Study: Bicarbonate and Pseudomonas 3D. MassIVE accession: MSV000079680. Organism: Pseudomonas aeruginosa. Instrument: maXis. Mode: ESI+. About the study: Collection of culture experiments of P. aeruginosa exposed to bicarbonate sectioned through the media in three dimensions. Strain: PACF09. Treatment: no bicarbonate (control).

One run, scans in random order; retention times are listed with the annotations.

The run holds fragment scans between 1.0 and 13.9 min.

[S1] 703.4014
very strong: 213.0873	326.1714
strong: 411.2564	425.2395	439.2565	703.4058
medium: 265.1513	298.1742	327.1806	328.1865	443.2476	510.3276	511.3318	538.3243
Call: Likely formula C35H54N6O9 ([M+H]+, ion C35H55N6O9+). tR 4.4 min.
Peaks: 703.4058 C35H55N6O9+ (precursor); 510.3276 C25H44N5O6+ loss of C10H11NO3; 328.1865 C15H26N3O5+; 326.1714 C15H24N3O5+; 265.1513 C9H21N4O5+

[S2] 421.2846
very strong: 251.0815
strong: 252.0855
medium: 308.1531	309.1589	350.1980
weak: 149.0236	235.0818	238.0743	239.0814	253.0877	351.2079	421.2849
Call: Likely formula C27H36N2O2 ([M+H]+, ion C27H37N2O2+). Class: Anthracenes. tR 10.6 min.
Peaks: 421.2849 C27H37N2O2+ (precursor); 350.1980 C22H26N2O2+•; 309.1589 C19H21N2O2+ loss of C8H16; 251.0815 C15H11N2O2+ loss of C12H26
Ranked candidates for C27H36N2O2 [M+H]+: 1-(2-ethylhexylamino)-4-(pentylamino)anthracene-9,10-dione, CCCCCNc1ccc(NCC(CC)CCCC)c2c1C(=O)c1ccccc1C2=O 10%; CCCCCCCCNc1ccc(NCCCCC)c2c1C(=O)c1ccccc1C2=O (in silico) 9%; CCCCC(CC)CNc1ccc(NCCC(C)C)c2c1C(=O)c1ccccc1C2=O 9%; not listed 72%

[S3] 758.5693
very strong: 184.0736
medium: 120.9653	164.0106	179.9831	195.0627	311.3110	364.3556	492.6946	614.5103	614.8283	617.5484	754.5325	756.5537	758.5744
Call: Composition C42H81NO8P+; not identified further. Class: Glycerophospholipids. tR 8.2 min.
Peaks: 758.5744 C42H81NO8P+ (precursor); 617.5484 C40H73O4+ loss of C2H8NO4P; 364.3556 C24H46NO+; 184.0736 C5H15NO4P+; 164.0106 C4H7NO4P+

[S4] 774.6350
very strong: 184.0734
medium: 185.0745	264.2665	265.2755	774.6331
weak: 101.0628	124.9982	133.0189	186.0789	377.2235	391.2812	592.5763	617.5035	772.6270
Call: [M+H]+ of PC O-36:1, C44H88NO7P (rule-based lipid annotation). tR 9.9 min.
Peaks: 264.2665 C18H34N+; 184.0734 C5H15NO4P+

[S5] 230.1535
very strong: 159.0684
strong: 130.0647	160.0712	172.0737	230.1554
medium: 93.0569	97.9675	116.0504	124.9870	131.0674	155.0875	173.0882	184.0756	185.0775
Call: Likely formula C15H19NO ([M+H]+, ion C15H20NO+). Class: Quinolines and derivatives. tR 5.0 min.
Peaks: 230.1554 C15H20NO+ (precursor); 159.0684 C10H9NO+•; 130.0647 C9H8N+ loss of C6H12O; 116.0504 C8H6N+ loss of C7H14O
Ranked candidates for C15H19NO [M+H]+: 2-hexyl-1H-quinolin-4-one, CCCCCCc1cc(=O)c2ccccc2[nH]1 (in silico) 10%; not listed 90%

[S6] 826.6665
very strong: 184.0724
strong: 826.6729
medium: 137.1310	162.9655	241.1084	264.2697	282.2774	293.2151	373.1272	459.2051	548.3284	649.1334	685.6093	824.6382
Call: Lipid: PC O-40:3 (C48H92NO7P, [M+H]+). tR 9.2 min.
Peaks: 826.6729 C48H93NO7P+ (precursor); 685.6093 C45H81O4+ loss of C3H12NO3P; 293.2151 C21H27N+•; 282.2774 C18H36NO+; 264.2697 C18H34N+; 184.0724 C5H15NO4P+; 162.9655 C3H2NO5P+•; 137.1310 C10H17+

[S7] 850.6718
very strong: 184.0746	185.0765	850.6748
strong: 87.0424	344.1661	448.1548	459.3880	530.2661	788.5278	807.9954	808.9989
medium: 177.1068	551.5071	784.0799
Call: Level 3: PC O-42:5 | C50H92NO7P | [M+H]+. tR 10.3 min.
Peaks: 850.6748 C50H93NO7P+ (precursor); 551.5071 C38H65NO+•; 184.0746 C12H10NO+

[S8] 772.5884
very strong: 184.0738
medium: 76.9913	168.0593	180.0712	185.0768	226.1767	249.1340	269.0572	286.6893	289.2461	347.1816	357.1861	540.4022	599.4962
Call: Ion formula probably C43H83NO8P+. Class: Glycerophospholipids. tR 8.7 min.
Peaks: 540.4022 C27H59NO7P+; 184.0738 C5H15NO4P+
